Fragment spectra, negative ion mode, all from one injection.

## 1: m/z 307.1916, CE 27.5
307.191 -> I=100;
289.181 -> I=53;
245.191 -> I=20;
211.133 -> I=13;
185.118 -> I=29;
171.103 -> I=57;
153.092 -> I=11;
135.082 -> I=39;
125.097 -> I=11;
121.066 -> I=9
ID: Ion formula C18H27O4-; adduct and structure open. Estimated probability 1.00.
Fragment ions: m/z 121.066 C8H9O-; m/z 125.097 C8H13O-; m/z 135.082 C9H11O-; m/z 153.092 C9H13O2-; m/z 171.103 C9H15O3-; m/z 185.118 C10H17O3-; m/z 245.191 C17H25O- (loss of CH2O3); m/z 289.181 C18H25O3- (loss of H2O); m/z 307.191 C18H27O4- precursor

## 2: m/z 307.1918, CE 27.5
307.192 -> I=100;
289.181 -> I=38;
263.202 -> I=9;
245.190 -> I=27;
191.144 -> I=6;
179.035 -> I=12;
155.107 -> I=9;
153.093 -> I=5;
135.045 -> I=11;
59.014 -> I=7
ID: Ion formula C18H27O4-; adduct and structure open. Estimated probability 1.00.
Fragment ions: m/z 59.014 C2H3O2-; m/z 135.045 C8H7O2-; m/z 153.093 C9H13O2-; m/z 155.107 C9H15O2-; m/z 179.035 C9H7O4-; m/z 191.144 C13H19O-; m/z 263.202 C17H27O2- (loss of CO2); m/z 289.181 C18H25O3- (loss of H2O); m/z 307.192 C18H27O4- precursor

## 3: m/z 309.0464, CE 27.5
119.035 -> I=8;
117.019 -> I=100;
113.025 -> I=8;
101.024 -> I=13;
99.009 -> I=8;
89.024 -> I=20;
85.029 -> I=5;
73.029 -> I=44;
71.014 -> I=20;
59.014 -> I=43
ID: Likely formula C10H14O11 ([M-H]-, ion C10H13O11-). Estimated probability 0.94.
Fragment ions: m/z 59.014 C2H3O2-; m/z 71.014 C3H3O2-; m/z 73.029 C3H5O2-; m/z 85.029 C4H5O2-; m/z 89.024 C3H5O3-; m/z 99.009 C4H3O3-; m/z 101.024 C4H5O3-; m/z 113.025 C5H5O3-; m/z 117.019 C4H5O4-; m/z 119.035 C4H7O4-

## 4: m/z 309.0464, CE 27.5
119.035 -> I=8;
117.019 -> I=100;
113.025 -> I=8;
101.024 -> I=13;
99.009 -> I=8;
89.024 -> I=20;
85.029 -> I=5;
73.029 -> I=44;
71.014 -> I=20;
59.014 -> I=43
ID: Likely formula C10H14O11 ([M-H]-, ion C10H13O11-). Estimated probability 0.75.
Fragment ions: m/z 59.014 C2H3O2-; m/z 71.014 C3H3O2-; m/z 73.029 C3H5O2-; m/z 85.029 C4H5O2-; m/z 89.024 C3H5O3-; m/z 99.009 C4H3O3-; m/z 101.024 C4H5O3-; m/z 113.025 C5H5O3-; m/z 117.019 C4H5O4-; m/z 119.035 C4H7O4-

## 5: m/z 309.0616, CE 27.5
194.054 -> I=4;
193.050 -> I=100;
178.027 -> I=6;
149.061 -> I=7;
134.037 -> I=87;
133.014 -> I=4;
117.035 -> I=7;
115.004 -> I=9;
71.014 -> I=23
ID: Neutral formula C14H14O8 ([M-H]-); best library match feruloyl malate, SMILES COc1cc(C=CC(=O)OC(CC(=O)O)C(=O)O)ccc1O. Belongs to Phenylpropanoids and polyketides > Cinnamic acids and derivatives. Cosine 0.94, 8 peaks.
Fragment ions: m/z 71.014 C3H3O2-; m/z 115.004 C4H3O4- (*C(CC(=O)O)C(=O)O); m/z 117.035 C8H5O-; m/z 133.014 C4H5O5- (*OC(CC(=O)O)C(=O)O); m/z 134.037 C8H6O2-•; m/z 149.061 C9H9O2- (*C=Cc1ccc(O)c(OC)c1); m/z 193.050 C10H9O4- (*OC(=O)C=Cc1ccc(O)c(OC)c1)

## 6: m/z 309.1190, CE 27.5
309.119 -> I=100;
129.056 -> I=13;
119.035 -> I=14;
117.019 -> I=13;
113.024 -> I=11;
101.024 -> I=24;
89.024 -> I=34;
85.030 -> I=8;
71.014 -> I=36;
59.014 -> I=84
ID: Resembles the [M-H]- spectrum of Trehalose (OCC1OC(OC2OC(CO)C(O)C(O)C2O)C(O)C(O)C1O, m/z 341.1089); the precursor differs by -O2. Likely C12H22O9, observed as [M-H]-. Likely change: two oxygens fewer.
Fragment ions: m/z 59.014 C2H3O2-; m/z 71.014 C3H3O2-; m/z 85.030 C4H5O2-; m/z 89.024 C3H5O3-; m/z 101.024 C4H5O3-; m/z 113.024 C5H5O3-; m/z 119.035 C4H7O4-; m/z 129.056 C6H9O3-; m/z 309.119 C12H21O9- precursor

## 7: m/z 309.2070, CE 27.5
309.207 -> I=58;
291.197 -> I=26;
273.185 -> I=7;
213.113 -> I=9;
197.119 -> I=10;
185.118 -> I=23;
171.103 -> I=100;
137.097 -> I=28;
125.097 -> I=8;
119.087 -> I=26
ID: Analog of FA 18:2;O3; mass difference -18.0106, -H2O. That gives C18H29O4-. The link is tentative. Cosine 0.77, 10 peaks.
Fragment ions: m/z 119.087 C9H11-; m/z 125.097 C8H13O-; m/z 137.097 C9H13O-; m/z 171.103 C9H15O3-; m/z 185.118 C10H17O3-; m/z 213.113 C11H17O4- (loss of C7H12); m/z 291.197 C18H27O3- (loss of H2O); m/z 309.207 C18H29O4- precursor

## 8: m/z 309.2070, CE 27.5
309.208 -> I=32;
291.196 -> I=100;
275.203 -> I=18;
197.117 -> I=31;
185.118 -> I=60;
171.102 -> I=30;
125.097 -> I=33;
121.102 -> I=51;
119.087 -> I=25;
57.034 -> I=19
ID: Ion formula C18H29O4-; adduct and structure open. Class: Fatty Acyls. Estimated probability 1.00.
Fragment ions: m/z 57.034 C3H5O-; m/z 119.087 C9H11-; m/z 121.102 C9H13-; m/z 125.097 C8H13O-; m/z 171.102 C9H15O3-; m/z 185.118 C10H17O3-; m/z 291.196 C18H27O3- (loss of H2O); m/z 309.208 C18H29O4- precursor

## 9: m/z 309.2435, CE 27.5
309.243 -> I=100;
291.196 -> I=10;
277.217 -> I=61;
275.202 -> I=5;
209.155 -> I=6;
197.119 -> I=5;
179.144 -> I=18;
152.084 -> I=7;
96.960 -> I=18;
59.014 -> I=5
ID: Likely formula C19H34O3 ([M-H]-, ion C19H33O3-). Class: Fatty Acyls. Estimated probability 0.96.
Fragment ions: m/z 59.014 C2H3O2-; m/z 152.084 C9H12O2-•; m/z 179.144 C12H19O-; m/z 197.119 C11H17O3-; m/z 209.155 C13H21O2-; m/z 275.202 C18H27O2- (loss of CH6O); m/z 277.217 C18H29O2- (loss of CH4O); m/z 309.243 C19H33O3- precursor

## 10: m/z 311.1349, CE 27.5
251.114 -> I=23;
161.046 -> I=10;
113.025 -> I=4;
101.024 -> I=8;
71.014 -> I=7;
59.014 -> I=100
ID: Ion formula C12H23O9-; adduct and structure open. Estimated probability 1.00.
Fragment ions: m/z 59.014 C2H3O2-; m/z 71.014 C3H3O2-; m/z 101.024 C4H5O3-; m/z 161.046 C6H9O5-; m/z 251.114 C10H19O7- (loss of C2H4O2)

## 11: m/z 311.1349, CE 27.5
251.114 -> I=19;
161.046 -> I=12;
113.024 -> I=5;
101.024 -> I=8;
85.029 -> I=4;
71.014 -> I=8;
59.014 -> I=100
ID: Ion formula C12H23O9-; adduct and structure open. Estimated probability 1.00.
Fragment ions: m/z 59.014 C2H3O2-; m/z 71.014 C3H3O2-; m/z 101.024 C4H5O3-; m/z 113.024 C5H5O3-; m/z 161.046 C6H9O5-; m/z 251.114 C10H19O7- (loss of C2H4O2)

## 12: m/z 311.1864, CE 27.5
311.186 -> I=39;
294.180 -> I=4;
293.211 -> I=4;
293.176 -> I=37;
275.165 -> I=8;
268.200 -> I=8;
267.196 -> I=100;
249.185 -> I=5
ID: Likely formula C17H28O5 ([M-H]-, ion C17H27O5-). Estimated probability 0.98.
Fragment ions: m/z 267.196 C16H27O3- (loss of CO2); m/z 275.165 C17H23O3- (loss of 2 H2O); m/z 293.176 C17H25O4- (loss of H2O); m/z 311.186 C17H27O5- precursor
Ranked candidates for C17H28O5 [M-H]-: 0.35 11-(2-hydroxy-3,4-dimethyl-5-oxofuran-2-yl)undecanoic acid, CC1=C(C)C(O)(CCCCCCCCCCC(=O)O)OC1=O; 0.65 other

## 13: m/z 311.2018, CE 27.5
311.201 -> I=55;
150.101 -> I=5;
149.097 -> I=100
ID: Likely formula C21H28O2 ([M-H]-, ion C21H27O2-). Class: Benzene and substituted derivatives. Estimated probability 1.00.
Fragment ions: m/z 149.097 C10H13O-; m/z 311.201 C21H27O2- precursor
Ranked candidates for C21H28O2 [M-H]-: 0.13 4-tert-butyl-2-[(5-tert-butyl-2-hydroxyphenyl)methyl]phenol, CC(C)(C)c1ccc(O)c(Cc2cc(C(C)(C)C)ccc2O)c1; 0.09 Cc1ccc(C(C)C)c(O)c1Cc1c(C)ccc(C(C)C)c1O; 0.05 2-tert-butyl-6-[(3-tert-butyl-2-hydroxyphenyl)methyl]phenol, CC(C)(C)c1cccc(Cc2cccc(C(C)(C)C)c2O)c1O; 0.04 4-butan-2-yl-2-[(5-butan-2-yl-2-hydroxyphenyl)methyl]phenol, CCC(C)c1ccc(O)c(Cc2cc(C(C)CC)ccc2O)c1; 0.03 Cc1cc(Cc2cc(C)c(C(C)C)cc2O)c(O)cc1C(C)C; 0.66 other

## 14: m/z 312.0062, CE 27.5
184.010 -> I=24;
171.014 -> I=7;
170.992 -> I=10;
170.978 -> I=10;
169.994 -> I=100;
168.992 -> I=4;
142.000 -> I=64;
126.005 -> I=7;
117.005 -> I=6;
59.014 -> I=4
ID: Unknown.

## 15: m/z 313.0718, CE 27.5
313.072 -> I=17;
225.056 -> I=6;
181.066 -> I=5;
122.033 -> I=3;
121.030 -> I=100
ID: Likely formula C17H14O6 ([M-H]-, ion C17H13O6-). Estimated probability 0.98.
Fragment ions: m/z 121.030 C7H5O2-; m/z 181.066 C13H9O-; m/z 225.056 C14H9O3- (loss of C3H4O3); m/z 313.072 C17H13O6- precursor

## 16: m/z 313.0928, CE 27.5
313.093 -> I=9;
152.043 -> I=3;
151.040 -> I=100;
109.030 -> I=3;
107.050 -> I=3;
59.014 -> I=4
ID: Likely formula C14H18O8 ([M-H]-, ion C14H17O8-). Estimated probability 0.99.
Fragment ions: m/z 59.014 C2H3O2-; m/z 151.040 C8H7O3-; m/z 313.093 C14H17O8- precursor

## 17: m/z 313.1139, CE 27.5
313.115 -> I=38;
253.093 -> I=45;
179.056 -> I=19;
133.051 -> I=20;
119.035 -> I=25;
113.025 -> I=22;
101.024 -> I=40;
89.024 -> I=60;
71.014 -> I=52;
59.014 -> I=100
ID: Ion formula C11H21O10-; adduct and structure open. Estimated probability 1.00.
Fragment ions: m/z 59.014 C2H3O2-; m/z 71.014 C3H3O2-; m/z 89.024 C3H5O3-; m/z 101.024 C4H5O3-; m/z 113.025 C5H5O3-; m/z 119.035 C4H7O4-; m/z 133.051 C5H9O4-; m/z 179.056 C6H11O6-; m/z 253.093 C9H17O8- (loss of C2H4O2); m/z 313.115 C11H21O10- precursor

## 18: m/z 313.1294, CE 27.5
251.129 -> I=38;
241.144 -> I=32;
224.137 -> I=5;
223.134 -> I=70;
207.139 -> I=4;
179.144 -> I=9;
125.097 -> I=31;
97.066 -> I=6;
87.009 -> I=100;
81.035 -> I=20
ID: Likely formula C15H22O7 ([M-H]-, ion C15H21O7-). Estimated probability 0.99.
Fragment ions: m/z 81.035 C5H5O-; m/z 87.009 C3H3O3-; m/z 97.066 C6H9O-; m/z 125.097 C8H13O-; m/z 179.144 C12H19O-; m/z 223.134 C13H19O3- (loss of C2H2O4); m/z 241.144 C13H21O4- (loss of C2O3); m/z 251.129 C14H19O4- (loss of CH2O3)
Ranked candidates for C15H22O7 [M-H]-: 0.10 O=C(O)CCCCCCC1C(=O)CC(O)C1CC(=O)C(=O)O; 0.90 other

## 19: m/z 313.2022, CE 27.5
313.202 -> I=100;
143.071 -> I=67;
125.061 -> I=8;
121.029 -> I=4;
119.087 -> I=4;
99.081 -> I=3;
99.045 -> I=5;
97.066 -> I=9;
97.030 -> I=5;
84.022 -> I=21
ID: Likely formula C17H30O5 ([M-H]-, ion C17H29O5-). Estimated probability 0.98.
Fragment ions: m/z 97.030 C5H5O2-; m/z 97.066 C6H9O-; m/z 99.045 C5H7O2-; m/z 99.081 C6H11O-; m/z 119.087 C9H11-; m/z 121.029 C7H5O2-; m/z 125.061 C7H9O2-; m/z 143.071 C7H11O3-; m/z 313.202 C17H29O5- precursor

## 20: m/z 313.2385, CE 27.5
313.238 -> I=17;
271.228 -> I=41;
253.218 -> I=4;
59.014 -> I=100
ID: Likely formula C18H34O4 ([M-H]-, ion C18H33O4-). Class: Fatty Acyls. Estimated probability 0.98.
Fragment ions: m/z 59.014 C2H3O2-; m/z 271.228 C16H31O3- (loss of C2H2O); m/z 313.238 C18H33O4- precursor
Ranked candidates for C18H34O4 [M-H]-: 0.10 11-acetyloxyhexadecanoic acid, CCCCCC(CCCCCCCCCC(=O)O)OC(C)=O; 0.10 8-acetyloxyhexadecanoic acid, CCCCCCCCC(CCCCCCC(=O)O)OC(C)=O; 0.08 7-acetyloxyhexadecanoic acid, CCCCCCCCCC(CCCCCC(=O)O)OC(C)=O; 0.07 9-acetyloxyhexadecanoic acid, CCCCCCCC(CCCCCCCC(=O)O)OC(C)=O; 0.65 other

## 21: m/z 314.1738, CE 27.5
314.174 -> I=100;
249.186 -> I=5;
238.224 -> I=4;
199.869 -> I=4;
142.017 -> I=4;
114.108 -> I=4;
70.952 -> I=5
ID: Unassigned.

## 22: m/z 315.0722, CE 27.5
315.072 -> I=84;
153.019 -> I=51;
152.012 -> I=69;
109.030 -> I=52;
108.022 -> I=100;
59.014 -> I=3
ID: Likely formula C13H16O9 ([M-H]-, ion C13H15O9-). Class: Organooxygen compounds. Estimated probability 1.00.
Fragment ions: m/z 108.022 C6H4O2-•; m/z 109.030 C6H5O2-; m/z 152.012 C7H4O4-•; m/z 153.019 C7H5O4-; m/z 315.072 C13H15O9- precursor
Ranked candidates for C13H16O9 [M-H]-: 0.15 gentisic acid 5-O-beta-glucoside, O=C(O)c1cc(OC2OC(CO)C(O)C(O)C2O)ccc1O; 0.04 Protocatechuic acid 4-O-beta-glucoside, O=C(O)c1ccc(OC2OC(CO)C(O)C(O)C2O)c(O)c1; 0.03 2,3-dihydroxybenzoic acid 3-O-glucoside, O=C(O)c1cccc(OC2OC(CO)C(O)C(O)C2O)c1O; 0.03 2,5-dihydroxybenzoic acid 2-O-glucoside, O=C(O)c1cc(O)ccc1OC1OC(CO)C(O)C(O)C1O; 0.75 other

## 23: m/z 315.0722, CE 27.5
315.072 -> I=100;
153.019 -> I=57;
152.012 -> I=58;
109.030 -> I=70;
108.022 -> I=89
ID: Likely formula C13H16O9 ([M-H]-, ion C13H15O9-). Class: Organooxygen compounds. Estimated probability 1.00.
Fragment ions: m/z 108.022 C6H4O2-•; m/z 109.030 C6H5O2-; m/z 152.012 C7H4O4-•; m/z 153.019 C7H5O4-; m/z 315.072 C13H15O9- precursor
Ranked candidates for C13H16O9 [M-H]-: 0.15 gentisic acid 5-O-beta-glucoside, O=C(O)c1cc(OC2OC(CO)C(O)C(O)C2O)ccc1O; 0.04 Protocatechuic acid 4-O-beta-glucoside, O=C(O)c1ccc(OC2OC(CO)C(O)C(O)C2O)c(O)c1; 0.03 2,3-dihydroxybenzoic acid 3-O-glucoside, O=C(O)c1cccc(OC2OC(CO)C(O)C(O)C2O)c1O; 0.03 2,5-dihydroxybenzoic acid 2-O-glucoside, O=C(O)c1cc(O)ccc1OC1OC(CO)C(O)C(O)C1O; 0.75 other

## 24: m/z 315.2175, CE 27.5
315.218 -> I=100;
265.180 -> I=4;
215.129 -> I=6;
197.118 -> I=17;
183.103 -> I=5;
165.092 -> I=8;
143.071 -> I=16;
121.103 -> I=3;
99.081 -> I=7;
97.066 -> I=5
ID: Likely formula C17H32O5 ([M-H]-, ion C17H31O5-). Estimated probability 0.99.
Fragment ions: m/z 97.066 C6H9O-; m/z 99.081 C6H11O-; m/z 121.103 C9H13-; m/z 143.071 C7H11O3-; m/z 165.092 C10H13O2-; m/z 183.103 C10H15O3-; m/z 197.118 C11H17O3-; m/z 215.129 C11H19O4-; m/z 315.218 C17H31O5- precursor
Ranked candidates for C17H32O5 [M-H]-: 0.13 CCCCCC(O)C(C=CC(O)CCCCCC(=O)O)OC (in silico); 0.03 CCCCCC(O)C=CC(OC)C(O)CCCCCC(=O)O (in silico); 0.84 other

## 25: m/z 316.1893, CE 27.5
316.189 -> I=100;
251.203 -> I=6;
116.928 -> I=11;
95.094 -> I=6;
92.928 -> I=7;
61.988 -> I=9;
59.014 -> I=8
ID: Not annotated.

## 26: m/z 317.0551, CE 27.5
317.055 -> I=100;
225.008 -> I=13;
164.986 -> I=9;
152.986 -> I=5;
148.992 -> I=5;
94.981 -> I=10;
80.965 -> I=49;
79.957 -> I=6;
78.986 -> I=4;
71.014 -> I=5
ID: Likely formula C9H18O10S ([M-H]-, ion C9H17O10S-). Estimated probability 0.96.
Fragment ions: m/z 71.014 C3H3O2-; m/z 78.986 CH3O2S-; m/z 80.965 HO3S-; m/z 94.981 CH3O3S-; m/z 148.992 C4H5O4S-; m/z 152.986 C3H5O5S-; m/z 164.986 C4H5O5S-; m/z 225.008 C6H9O7S- (loss of C3H8O3); m/z 317.055 C9H17O10S- precursor
Ranked candidates for C9H18O10S [M-H]-: 0.44 O=S(=O)(O)CC1OC(OCC(O)CO)C(O)C(O)C1O; 0.19 O=S(=O)(O)CC1OC(OC(CO)CO)C(O)C(O)C1O; 0.37 other

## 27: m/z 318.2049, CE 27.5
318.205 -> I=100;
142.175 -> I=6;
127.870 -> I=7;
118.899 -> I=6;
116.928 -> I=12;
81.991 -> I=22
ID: Unknown.

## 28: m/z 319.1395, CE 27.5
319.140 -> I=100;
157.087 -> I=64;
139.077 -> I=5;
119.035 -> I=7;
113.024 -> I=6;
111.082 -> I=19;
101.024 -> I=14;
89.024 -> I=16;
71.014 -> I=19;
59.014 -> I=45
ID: Likely formula C14H24O8 ([M-H]-, ion C14H23O8-). Estimated probability 0.99.
Fragment ions: m/z 59.014 C2H3O2-; m/z 71.014 C3H3O2-; m/z 89.024 C3H5O3-; m/z 101.024 C4H5O3-; m/z 111.082 C7H11O-; m/z 113.024 C5H5O3-; m/z 119.035 C4H7O4-; m/z 139.077 C8H11O2-; m/z 157.087 C8H13O3-; m/z 319.140 C14H23O8- precursor
Ranked candidates for C14H24O8 [M-H]-: 0.09 O=C(O)C(OC1OC(CO)C(O)C(O)C1O)C1CCCCC1 (in silico); 0.03 C=CCCCCC(OC1OC(CO)C(O)C(O)C1O)C(=O)O (in silico); 0.88 other

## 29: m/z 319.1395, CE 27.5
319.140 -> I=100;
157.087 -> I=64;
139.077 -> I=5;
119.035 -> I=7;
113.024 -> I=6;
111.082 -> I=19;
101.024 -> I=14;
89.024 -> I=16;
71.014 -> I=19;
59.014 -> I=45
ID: Likely formula C14H24O8 ([M-H]-, ion C14H23O8-). Estimated probability 0.99.
Fragment ions: m/z 59.014 C2H3O2-; m/z 71.014 C3H3O2-; m/z 89.024 C3H5O3-; m/z 101.024 C4H5O3-; m/z 111.082 C7H11O-; m/z 113.024 C5H5O3-; m/z 119.035 C4H7O4-; m/z 139.077 C8H11O2-; m/z 157.087 C8H13O3-; m/z 319.140 C14H23O8- precursor
Ranked candidates for C14H24O8 [M-H]-: 0.09 O=C(O)C(OC1OC(CO)C(O)C(O)C1O)C1CCCCC1 (in silico); 0.03 C=CCCCCC(OC1OC(CO)C(O)C(O)C1O)C(=O)O (in silico); 0.88 other

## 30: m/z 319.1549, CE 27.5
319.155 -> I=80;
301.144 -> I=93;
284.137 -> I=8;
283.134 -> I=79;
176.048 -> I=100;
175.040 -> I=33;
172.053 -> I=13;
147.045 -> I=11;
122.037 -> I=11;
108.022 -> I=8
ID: Likely formula C18H24O5 ([M-H]-, ion C18H23O5-). Estimated probability 0.97.
Fragment ions: m/z 122.037 C7H6O2-•; m/z 147.045 C9H7O2-; m/z 172.053 C11H8O2-•; m/z 175.040 C10H7O3-; m/z 176.048 C10H8O3-•; m/z 283.134 C18H19O3- (loss of 2 H2O); m/z 301.144 C18H21O4- (loss of H2O); m/z 319.155 C18H23O5- precursor

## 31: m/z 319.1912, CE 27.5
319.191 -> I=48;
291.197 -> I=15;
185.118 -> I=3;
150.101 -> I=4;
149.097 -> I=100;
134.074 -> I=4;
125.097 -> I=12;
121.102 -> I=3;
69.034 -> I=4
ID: Likely formula C19H28O4 ([M-H]-, ion C19H27O4-). Estimated probability 0.97.
Fragment ions: m/z 125.097 C8H13O-; m/z 149.097 C10H13O-; m/z 291.197 C18H27O3- (loss of CO); m/z 319.191 C19H27O4- precursor

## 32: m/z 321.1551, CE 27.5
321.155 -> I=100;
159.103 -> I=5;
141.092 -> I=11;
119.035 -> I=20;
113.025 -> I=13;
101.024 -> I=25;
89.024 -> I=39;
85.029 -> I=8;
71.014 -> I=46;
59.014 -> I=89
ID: Likely formula C14H26O8 ([M-H]-, ion C14H25O8-). Estimated probability 0.99.
Fragment ions: m/z 59.014 C2H3O2-; m/z 71.014 C3H3O2-; m/z 85.029 C4H5O2-; m/z 89.024 C3H5O3-; m/z 101.024 C4H5O3-; m/z 113.025 C5H5O3-; m/z 119.035 C4H7O4-; m/z 141.092 C8H13O2-; m/z 159.103 C8H15O3-; m/z 321.155 C14H25O8- precursor

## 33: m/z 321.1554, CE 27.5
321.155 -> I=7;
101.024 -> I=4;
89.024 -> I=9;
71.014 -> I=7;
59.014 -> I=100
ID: Likely formula C14H26O8 ([M-H]-, ion C14H25O8-). Estimated probability 0.72.
Fragment ions: m/z 59.014 C2H3O2-; m/z 71.014 C3H3O2-; m/z 89.024 C3H5O3-; m/z 321.155 C14H25O8- precursor

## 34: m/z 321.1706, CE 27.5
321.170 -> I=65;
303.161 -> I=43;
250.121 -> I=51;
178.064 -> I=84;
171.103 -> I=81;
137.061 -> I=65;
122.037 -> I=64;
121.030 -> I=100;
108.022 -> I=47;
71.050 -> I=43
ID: Ion formula C18H25O5-; adduct and structure open. Estimated probability 1.00.
Fragment ions: m/z 71.050 C4H7O-; m/z 108.022 C6H4O2-•; m/z 121.030 C7H5O2-; m/z 122.037 C7H6O2-•; m/z 137.061 C8H9O2-; m/z 171.103 C9H15O3-; m/z 178.064 C10H10O3-•; m/z 250.121 C14H18O4-•; m/z 303.161 C18H23O4- (loss of H2O); m/z 321.170 C18H25O5- precursor

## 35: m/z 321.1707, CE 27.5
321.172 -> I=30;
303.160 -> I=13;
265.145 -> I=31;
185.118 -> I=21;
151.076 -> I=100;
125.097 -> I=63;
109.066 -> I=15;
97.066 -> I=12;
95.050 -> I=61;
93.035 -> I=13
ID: Likely formula C18H26O5 ([M-H]-, ion C18H25O5-). Estimated probability 0.99.
Fragment ions: m/z 93.035 C6H5O-; m/z 95.050 C6H7O-; m/z 97.066 C6H9O-; m/z 109.066 C7H9O-; m/z 125.097 C8H13O-; m/z 151.076 C9H11O2-; m/z 185.118 C10H17O3-; m/z 265.145 C15H21O4- (loss of C3H4O); m/z 321.172 C18H25O5- precursor

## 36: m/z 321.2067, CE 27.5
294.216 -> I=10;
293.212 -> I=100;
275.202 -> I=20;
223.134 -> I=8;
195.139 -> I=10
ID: Ion formula C19H29O4-; adduct and structure open. Estimated probability 0.99.
Fragment ions: m/z 195.139 C12H19O2-; m/z 223.134 C13H19O3- (loss of C6H10O); m/z 275.202 C18H27O2- (loss of CH2O2); m/z 293.212 C18H29O3- (loss of CO)

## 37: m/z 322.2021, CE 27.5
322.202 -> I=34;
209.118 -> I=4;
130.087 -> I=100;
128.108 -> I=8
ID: Likely formula C18H29NO4 ([M-H]-, ion C18H28NO4-). Class: Carboxylic acids and derivatives. Estimated probability 0.98.
Fragment ions: m/z 128.108 C7H14NO-; m/z 130.087 C6H12NO2-; m/z 209.118 C12H17O3-; m/z 322.202 C18H28NO4- precursor
Ranked candidates for C18H29NO4 [M-H]-: 0.30 JA-L-Ile, CCC=CCC1C(=O)CCC1CC(=O)NC(C(=O)O)C(C)CC; 0.13 CCC=CCC1C(=O)CCC1CC(=O)NC(CC(C)C)C(=O)O; 0.57 other

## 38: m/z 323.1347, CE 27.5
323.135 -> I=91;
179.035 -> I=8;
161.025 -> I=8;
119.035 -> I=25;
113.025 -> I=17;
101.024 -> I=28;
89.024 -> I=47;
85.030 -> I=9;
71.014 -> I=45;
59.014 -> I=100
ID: Ion formula C13H23O9-; adduct and structure open. Estimated probability 1.00.
Fragment ions: m/z 59.014 C2H3O2-; m/z 71.014 C3H3O2-; m/z 85.030 C4H5O2-; m/z 89.024 C3H5O3-; m/z 101.024 C4H5O3-; m/z 113.025 C5H5O3-; m/z 119.035 C4H7O4-; m/z 161.025 C9H5O3-; m/z 323.135 C13H23O9- precursor
